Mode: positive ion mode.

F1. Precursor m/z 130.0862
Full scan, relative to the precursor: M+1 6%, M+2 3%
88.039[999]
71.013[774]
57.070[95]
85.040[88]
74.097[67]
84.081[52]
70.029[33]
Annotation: C6H12NO2+; most likely C6H11NO2 as [M+H]+. No structure assigned. (p = 0.95). tR 1964 s. Collision energy 53.
Ranked candidates for C6H11NO2 [M+H]+: CC(C)NC(=O)C=CO (in silico) 0.09 | 3-propoxyprop-2-enamide, CCCOC=CC(N)=O 0.03 | 3-hydroxy-N-propylprop-2-enamide, CCCNC(=O)C=CO 0.03 | none of these 0.85
Fragment ions: m/z 57.070 C4H9+ (loss of C2H3NO2) | m/z 71.013 C3H3O2+ (loss of C3H9N) | m/z 74.097 C4H12N+ (loss of C2O2) | m/z 84.081 C5H10N+ (loss of CH2O2) | m/z 88.039 C3H6NO2+ (loss of C3H6)

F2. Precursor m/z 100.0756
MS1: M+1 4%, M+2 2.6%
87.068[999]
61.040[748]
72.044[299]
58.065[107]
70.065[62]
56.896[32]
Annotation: The ion is C5H10NO+. (p = 0.90). tR 1958 s. Collision energy 53.
Fragment ions: m/z 58.065 C3H8N+ (loss of C2H2O) | m/z 70.065 C4H8N+ (loss of CH2O) | m/z 72.044 C3H6NO+ (loss of C2H4)

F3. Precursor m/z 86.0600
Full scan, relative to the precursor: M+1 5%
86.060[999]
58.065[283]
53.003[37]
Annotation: The ion is C4H8NO+. (p = 1.00). tR 1951 s. Collision energy 53.
Fragment ions: m/z 58.065 C3H8N+ (loss of CO) | m/z 86.060 C4H8NO+ (precursor)

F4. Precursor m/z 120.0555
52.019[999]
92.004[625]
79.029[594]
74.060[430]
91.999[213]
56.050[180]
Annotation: The ion is C6H6N3+. (p = 0.99). tR 1952 s. Collision energy 53.
Fragment ions: m/z 52.019 C3H2N+ (loss of C3H4N2) | m/z 79.029 C4H3N2+ (loss of C2H3N)

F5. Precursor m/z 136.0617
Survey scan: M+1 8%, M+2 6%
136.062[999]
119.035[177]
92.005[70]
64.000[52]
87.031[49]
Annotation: The ion is C5H6N5+. (p = 1.00). tR 1951 s. Collision energy 53.
Fragment ions: m/z 119.035 C5H3N4+ (loss of NH3) | m/z 136.062 C5H6N5+ (precursor)

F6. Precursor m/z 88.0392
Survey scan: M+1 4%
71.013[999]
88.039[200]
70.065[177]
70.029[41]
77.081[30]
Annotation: The ion is C3H6NO2+. (p = 1.00). tR 1970 s. Collision energy 53.
Fragment ions: m/z 70.029 C3H4NO+ (loss of H2O) | m/z 71.013 C3H3O2+ (loss of NH3) | m/z 88.039 C3H6NO2+ (precursor)

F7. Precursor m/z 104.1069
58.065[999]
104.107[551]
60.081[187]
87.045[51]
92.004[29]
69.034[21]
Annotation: The ion is C5H14NO+. Class: Organonitrogen compounds. (p = 1.00). tR 1961 s. Collision energy 53.
Fragment ions: m/z 58.065 C3H8N+ (loss of C2H6O) | m/z 60.081 C3H10N+ (loss of C2H4O) | m/z 104.107 C5H14NO+ (precursor)

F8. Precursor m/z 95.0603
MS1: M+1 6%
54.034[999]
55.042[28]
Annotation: The ion is C5H7N2+. (p = 1.00). tR 1967 s. Collision energy 53.
Fragment ions: m/z 54.034 C3H4N+ (loss of C2H3N)

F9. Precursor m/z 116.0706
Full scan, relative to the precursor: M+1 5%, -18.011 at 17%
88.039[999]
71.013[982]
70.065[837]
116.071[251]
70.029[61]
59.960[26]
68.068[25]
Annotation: C5H10NO2+; most likely C5H9NO2 as [M+H]+. No structure assigned. (p = 0.97). tR 1954 s. Collision energy 53.
Fragment ions: m/z 70.029 C3H4NO+ (loss of C2H6O) | m/z 70.065 C4H8N+ (loss of CH2O2) | m/z 71.013 C3H3O2+ (loss of C2H7N) | m/z 88.039 C3H6NO2+ (loss of C2H4) | m/z 116.071 C5H10NO2+ (precursor)

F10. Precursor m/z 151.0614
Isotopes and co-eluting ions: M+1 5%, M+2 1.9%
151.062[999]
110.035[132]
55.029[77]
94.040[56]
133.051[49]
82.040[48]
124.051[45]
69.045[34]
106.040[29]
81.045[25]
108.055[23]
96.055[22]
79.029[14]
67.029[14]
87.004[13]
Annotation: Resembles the [M+H]+ spectrum of Hypoxanthine (O=c1[nH]cnc2[nH]cnc12, m/z 137.0458); the precursor differs by +CH2. Formula C6H6N4O, [M+H]+. Treat the relationship as a lead only. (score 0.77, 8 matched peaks). tR 1961 s. Collision energy 53.
Fragment ions: m/z 55.029 C2H3N2+ (loss of C4H4N2O) | m/z 67.029 C3H3N2+ (loss of C3H4N2O) | m/z 69.045 C3H5N2+ (loss of C3H2N2O) | m/z 79.029 C4H3N2+ (loss of C2H4N2O) | m/z 81.045 C4H5N2+ (loss of C2H2N2O) | m/z 82.040 C3H4N3+ (loss of C3H3NO) | m/z 94.040 C4H4N3+ (loss of C2H3NO) | m/z 96.055 C4H6N3+ (loss of C2HNO) | m/z 106.040 C5H4N3+ (loss of CH3NO) | m/z 108.055 C5H6N3+ (loss of HNCO) | m/z 110.035 C4H4N3O+ (loss of C2H3N) | m/z 124.051 C5H6N3O+ (loss of HCN) | m/z 133.051 C6H5N4+ (loss of H2O) | m/z 151.062 C6H7N4O+ (precursor)

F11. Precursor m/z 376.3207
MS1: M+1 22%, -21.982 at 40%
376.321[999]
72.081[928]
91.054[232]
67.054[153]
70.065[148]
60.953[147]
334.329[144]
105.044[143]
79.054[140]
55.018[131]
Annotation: Tentative composition C24H42NO2+. (p = 0.60). tR 1974 s. Collision energy 53.
Ranked candidates for C24H41NO2 [M+H]+: CCCCCC=CCC=CCC=CCC=CCCCC(=O)OCCN(C)C 0.19 | N-(4-hydroxybutyl)icosa-5,8,11,14-tetraenamide, CCCCCC=CCC=CCC=CCC=CCCCC(=O)NCCCCO 0.09 | none of these 0.72
Fragment ions: m/z 55.018 C3H3O+ | m/z 67.054 C5H7+ | m/z 70.065 C4H8N+ | m/z 72.081 C4H10N+ | m/z 79.054 C6H7+ | m/z 91.054 C7H7+ | m/z 376.321 C24H42NO2+ (precursor)

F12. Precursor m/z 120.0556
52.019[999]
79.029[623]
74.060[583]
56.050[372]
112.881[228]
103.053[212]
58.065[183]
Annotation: The ion is C6H6N3+. (p = 0.99). tR 1974 s. Collision energy 53.
Fragment ions: m/z 52.019 C3H2N+ (loss of C3H4N2) | m/z 79.029 C4H3N2+ (loss of C2H3N)

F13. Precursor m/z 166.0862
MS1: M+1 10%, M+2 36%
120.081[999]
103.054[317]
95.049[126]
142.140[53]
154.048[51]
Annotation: [M+H]+ of C9H11NO2: Phenylalanine, NC(Cc1ccccc1)C(=O)O. (p = 0.94). tR 1958 s. Collision energy 53.
Ranked candidates for C9H11NO2 [M+H]+: Phenylalanine, NC(Cc1ccccc1)C(=O)O 0.94 | none of these 0.06
Fragment ions: m/z 95.049 C6H7O+ (loss of C3H5NO) | m/z 103.054 C8H7+ (loss of CH5NO2) | m/z 120.081 C8H10N+ phenylalanine immonium

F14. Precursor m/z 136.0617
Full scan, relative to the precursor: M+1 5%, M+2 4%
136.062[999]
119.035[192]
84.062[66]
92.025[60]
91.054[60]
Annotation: The ion is C5H6N5+. (p = 1.00). tR 1974 s. Collision energy 53.
Fragment ions: m/z 92.025 C4H2N3+ (loss of CH4N2) | m/z 119.035 C5H3N4+ (loss of NH3) | m/z 136.062 C5H6N5+ (precursor)

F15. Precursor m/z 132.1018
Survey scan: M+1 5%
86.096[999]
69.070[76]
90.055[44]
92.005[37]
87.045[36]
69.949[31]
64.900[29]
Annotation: C6H14NO2+; most likely C6H13NO2 as [M+H]+. No structure assigned. Class: Carboxylic acids and derivatives. (p = 0.98). tR 1977 s. Collision energy 53.
Ranked candidates for C6H13NO2 [M+H]+: 2-(propylamino)propanoic acid, CCCNC(C)C(=O)O 0.10 | Leucine, CC(C)CC(N)C(=O)O 0.09 | none of these 0.81
Fragment ions: m/z 69.070 C5H9+ (loss of CH5NO2) | m/z 86.096 C5H12N+ (loss of CH2O2) | m/z 90.055 C3H8NO2+ (loss of C3H6)

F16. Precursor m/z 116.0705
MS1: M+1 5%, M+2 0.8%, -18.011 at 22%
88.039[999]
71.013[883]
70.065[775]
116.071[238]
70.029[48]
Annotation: C5H10NO2+; most likely C5H9NO2 as [M+H]+. No structure assigned. (p = 0.97). tR 1977 s. Collision energy 53.
Fragment ions: m/z 70.029 C3H4NO+ (loss of C2H6O) | m/z 70.065 C4H8N+ (loss of CH2O2) | m/z 71.013 C3H3O2+ (loss of C2H7N) | m/z 88.039 C3H6NO2+ (loss of C2H4) | m/z 116.071 C5H10NO2+ (precursor)

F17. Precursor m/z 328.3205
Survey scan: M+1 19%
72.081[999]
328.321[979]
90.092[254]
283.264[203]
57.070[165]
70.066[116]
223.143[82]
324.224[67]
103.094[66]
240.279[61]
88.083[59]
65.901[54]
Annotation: C20H42NO2+; most likely C20H41NO2 as [M+H]+. No structure assigned. (p = 0.96). tR 1971 s. Collision energy 53.
Ranked candidates for C20H41NO2 [M+H]+: 2-(dimethylamino)ethyl hexadecanoate, CCCCCCCCCCCCCCCC(=O)OCCN(C)C 0.16 | 1-(dimethylamino)ethyl hexadecanoate, CCCCCCCCCCCCCCCC(=O)OC(C)N(C)C 0.09 | none of these 0.75
Fragment ions: m/z 57.070 C4H9+ | m/z 70.066 C4H8N+ | m/z 72.081 C4H10N+ | m/z 90.092 C4H12NO+ | m/z 328.321 C20H42NO2+ (precursor)

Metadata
Source: Mus musculus
MS platform: Thermo Q Exactive Orbitrap
Material: duodenum intestinal content
Time: 4 h after injection
Dose: 3 µg per mouse
Treatment: intracerebroventricular leptin
Run details: sample source: Intestinal content; chromatography: HILIC; Merck SeQuant ZIC-HILIC (150 x 2.1 mm, 5 µm)
Study: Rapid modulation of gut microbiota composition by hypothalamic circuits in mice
